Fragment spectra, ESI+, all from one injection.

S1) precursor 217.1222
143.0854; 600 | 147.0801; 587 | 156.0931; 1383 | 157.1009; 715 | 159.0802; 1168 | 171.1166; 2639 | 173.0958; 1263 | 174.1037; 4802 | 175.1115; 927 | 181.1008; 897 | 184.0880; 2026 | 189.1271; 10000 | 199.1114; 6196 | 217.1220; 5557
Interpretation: The ion is C14H17O2+. Confidence 1.00. Observed at 2.9 min.
Annotated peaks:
  143.0854: C11H11+
  147.0801: C10H11O+
  156.0931: C12H12+•
  157.1009: C12H13+
  159.0802: C11H11O+
  171.1166: C13H15+
  173.0958: C12H13O+
  174.1037: C12H14O+•
  175.1115: C12H15O+
  181.1008: C14H13+
  184.0880: C13H12O+•
  189.1271: C13H17O+
  199.1114: C14H15O+
  217.1220: C14H17O2+ precursor

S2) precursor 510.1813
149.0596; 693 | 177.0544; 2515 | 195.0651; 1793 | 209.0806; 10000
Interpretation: The ion is C20H32NO14+. Class: Prenol lipids. Confidence 1.00. Observed at 3.1 min.
Annotated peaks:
  149.0596: C9H9O2+
  177.0544: C10H9O3+
  195.0651: C10H11O4+
  209.0806: C11H13O4+

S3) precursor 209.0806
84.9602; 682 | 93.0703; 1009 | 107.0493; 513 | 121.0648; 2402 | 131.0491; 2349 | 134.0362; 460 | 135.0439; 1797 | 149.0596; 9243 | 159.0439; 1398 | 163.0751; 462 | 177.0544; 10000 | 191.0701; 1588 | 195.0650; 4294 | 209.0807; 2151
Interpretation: The ion is C11H13O4+. Confidence 1.00. Observed at 2.9 min.
Annotated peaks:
  93.0703: C7H9+
  107.0493: C7H7O+
  121.0648: C8H9O+
  131.0491: C9H7O+
  135.0439: C8H7O2+
  149.0596: C9H9O2+
  159.0439: C10H7O2+
  163.0751: C10H11O2+
  177.0544: C10H9O3+
  191.0701: C11H11O3+
  195.0650: C10H11O4+
  209.0807: C11H13O4+ precursor

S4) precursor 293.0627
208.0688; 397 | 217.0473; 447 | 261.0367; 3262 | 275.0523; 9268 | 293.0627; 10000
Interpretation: Likely formula C12H14O7 ([M+Na]+, ion C12H14NaO7+). Confidence 0.90. Observed at 3.0 min.
Annotated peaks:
  217.0473: C10H10NaO4+
  261.0367: C11H10NaO6+
  275.0523: C12H12NaO6+
  293.0627: C12H14NaO7+ precursor

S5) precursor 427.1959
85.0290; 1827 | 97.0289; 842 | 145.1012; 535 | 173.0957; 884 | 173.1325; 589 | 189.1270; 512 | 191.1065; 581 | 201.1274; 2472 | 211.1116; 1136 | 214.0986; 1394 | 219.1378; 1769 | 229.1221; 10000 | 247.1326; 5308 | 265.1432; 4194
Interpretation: Likely formula C21H30O9 ([M+H]+, ion C21H31O9+). Confidence 0.95. Observed at 3.0 min.
Annotated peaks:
  85.0290: C4H5O2+
  97.0289: C5H5O2+
  145.1012: C11H13+
  173.0957: C12H13O+
  173.1325: C13H17+
  189.1270: C13H17O+
  191.1065: C12H15O2+
  201.1274: C14H17O+
  211.1116: C15H15O+
  214.0986: C14H14O2+•
  219.1378: C14H19O2+
  229.1221: C15H17O2+
  247.1326: C15H19O3+
  265.1432: C15H21O4+

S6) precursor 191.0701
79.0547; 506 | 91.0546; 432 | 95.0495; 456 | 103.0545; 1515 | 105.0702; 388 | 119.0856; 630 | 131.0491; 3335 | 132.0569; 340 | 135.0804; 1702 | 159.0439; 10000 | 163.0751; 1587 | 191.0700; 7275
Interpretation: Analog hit: chlamydospordiol | COc1cc(=O)oc(C(C)C(C)O)c1CO | [M+H-2H2O]+ | delta -2.0157 | -H2. That gives C11H11O3+. Treat the relationship as a lead only. Possibly an in-source product of S3. Observed at 2.9 min.
Annotated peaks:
  79.0547: C6H7+
  91.0546: C7H7+
  103.0545: C8H7+
  105.0702: C8H9+
  131.0491: C9H7O+
  135.0804: C9H11O+
  159.0439: C10H7O2+
  163.0751: C10H11O2+
  191.0700: C11H11O3+ precursor

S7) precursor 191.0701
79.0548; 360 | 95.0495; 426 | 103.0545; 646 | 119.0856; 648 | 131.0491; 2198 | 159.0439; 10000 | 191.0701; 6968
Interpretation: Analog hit: IsoFerulic acid | COc1ccc(C=CC(=O)O)cc1O | [M+H-H2O]+ | delta +14.0157 | +CH2. That gives C11H11O3+. The formula is firmer than the structure. Observed at 3.0 min.
Annotated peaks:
  103.0545: C8H7+
  119.0856: C9H11+
  131.0491: C9H7O+
  159.0439: C10H7O2+
  191.0701: C11H11O3+ precursor

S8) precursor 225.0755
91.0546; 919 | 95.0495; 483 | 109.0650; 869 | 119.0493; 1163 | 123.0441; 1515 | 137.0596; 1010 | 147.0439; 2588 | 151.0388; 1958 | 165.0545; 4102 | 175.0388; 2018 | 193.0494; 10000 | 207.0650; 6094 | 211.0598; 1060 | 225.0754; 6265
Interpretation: Likely formula C11H12O5 ([M+H]+, ion C11H13O5+). Confidence 0.85. Observed at 3.0 min.
Annotated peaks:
  91.0546: C7H7+
  95.0495: C6H7O+
  109.0650: C7H9O+
  119.0493: C8H7O+
  123.0441: C7H7O2+
  137.0596: C8H9O2+
  147.0439: C9H7O2+
  151.0388: C8H7O3+
  165.0545: C9H9O3+
  175.0388: C10H7O3+
  193.0494: C10H9O4+
  207.0650: C11H11O4+
  211.0598: C10H11O5+
  225.0754: C11H13O5+ precursor
Structure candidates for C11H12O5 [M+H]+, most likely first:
  COC1OC(=O)c2c(O)c(C)c(O)c(C)c21 (in silico) (0.07)
  COC(=O)C1=COC2OCC34OC3CC1C24 (0.06)
  COC(=O)c1c(C)cc(=O)c(O)c(O)c1C (0.04)
  not listed (0.83)

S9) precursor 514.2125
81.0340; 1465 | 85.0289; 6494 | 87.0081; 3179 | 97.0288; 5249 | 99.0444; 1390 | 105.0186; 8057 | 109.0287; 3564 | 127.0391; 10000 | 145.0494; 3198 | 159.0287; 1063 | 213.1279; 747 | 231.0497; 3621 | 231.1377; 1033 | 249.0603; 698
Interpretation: Likely formula C20H32O14 ([M+NH4]+, ion C20H36NO14+). Confidence 0.95. Observed at 3.0 min.
Annotated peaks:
  81.0340: C5H5O+
  85.0289: C4H5O2+
  87.0081: C3H3O3+
  97.0288: C5H5O2+
  99.0444: C5H7O2+
  105.0186: C3H5O4+
  109.0287: C6H5O2+
  127.0391: C6H7O3+
  145.0494: C6H9O4+
  159.0287: C6H7O5+
  213.1279: C15H17O+
  231.0497: C9H11O7+
  231.1377: C15H19O2+
  249.0603: C9H13O8+

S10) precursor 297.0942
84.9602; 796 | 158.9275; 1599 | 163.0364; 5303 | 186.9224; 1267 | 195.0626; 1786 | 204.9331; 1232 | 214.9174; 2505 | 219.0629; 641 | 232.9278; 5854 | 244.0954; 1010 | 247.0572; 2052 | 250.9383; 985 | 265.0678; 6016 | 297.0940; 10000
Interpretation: Likely formula C12H18O7 ([M+Na]+, ion C12H18NaO7+). Confidence 0.97. Observed at 2.9 min.
Annotated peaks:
  163.0364: C7H8NaO3+
  195.0626: C8H12NaO4+
  219.0629: C10H12NaO4+
  244.0954: C11H16O6+•
  265.0678: C11H14NaO6+
  297.0940: C12H18NaO7+ precursor

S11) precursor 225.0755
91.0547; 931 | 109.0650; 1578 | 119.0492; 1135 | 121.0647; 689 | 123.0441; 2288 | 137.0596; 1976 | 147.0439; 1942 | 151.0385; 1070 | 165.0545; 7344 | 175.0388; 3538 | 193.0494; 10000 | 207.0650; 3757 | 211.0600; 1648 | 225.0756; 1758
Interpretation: The ion is C11H13O5+. Confidence 1.00. Observed at 2.9 min.
Annotated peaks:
  91.0547: C7H7+
  109.0650: C7H9O+
  119.0492: C8H7O+
  121.0647: C8H9O+
  123.0441: C7H7O2+
  137.0596: C8H9O2+
  147.0439: C9H7O2+
  151.0385: C8H7O3+
  165.0545: C9H9O3+
  175.0388: C10H7O3+
  193.0494: C10H9O4+
  207.0650: C11H11O4+
  211.0600: C10H11O5+
  225.0756: C11H13O5+ precursor

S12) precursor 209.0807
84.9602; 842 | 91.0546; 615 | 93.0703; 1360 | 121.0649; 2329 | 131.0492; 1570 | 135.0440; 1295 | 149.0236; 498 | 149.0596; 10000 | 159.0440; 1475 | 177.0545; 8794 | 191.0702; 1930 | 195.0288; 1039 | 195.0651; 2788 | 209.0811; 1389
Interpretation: The ion is C11H13O4+. Confidence 1.00. Observed at 3.0 min.
Annotated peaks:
  91.0546: C7H7+
  93.0703: C7H9+
  121.0649: C8H9O+
  131.0492: C9H7O+
  135.0440: C8H7O2+
  149.0236: C8H5O3+
  149.0596: C9H9O2+
  159.0440: C10H7O2+
  177.0545: C10H9O3+
  191.0702: C11H11O3+
  195.0651: C10H11O4+
  209.0811: C11H13O4+ precursor

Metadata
Sample origin: Stachytarpheta cayennensis
Mass spectrometer: Q Exactive
Preparation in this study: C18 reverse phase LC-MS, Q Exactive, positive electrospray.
Latitude and longitude as deposited: 21.62 N, 158.01 W
Material: plant
Extract: methanol-water (4:1)
Method: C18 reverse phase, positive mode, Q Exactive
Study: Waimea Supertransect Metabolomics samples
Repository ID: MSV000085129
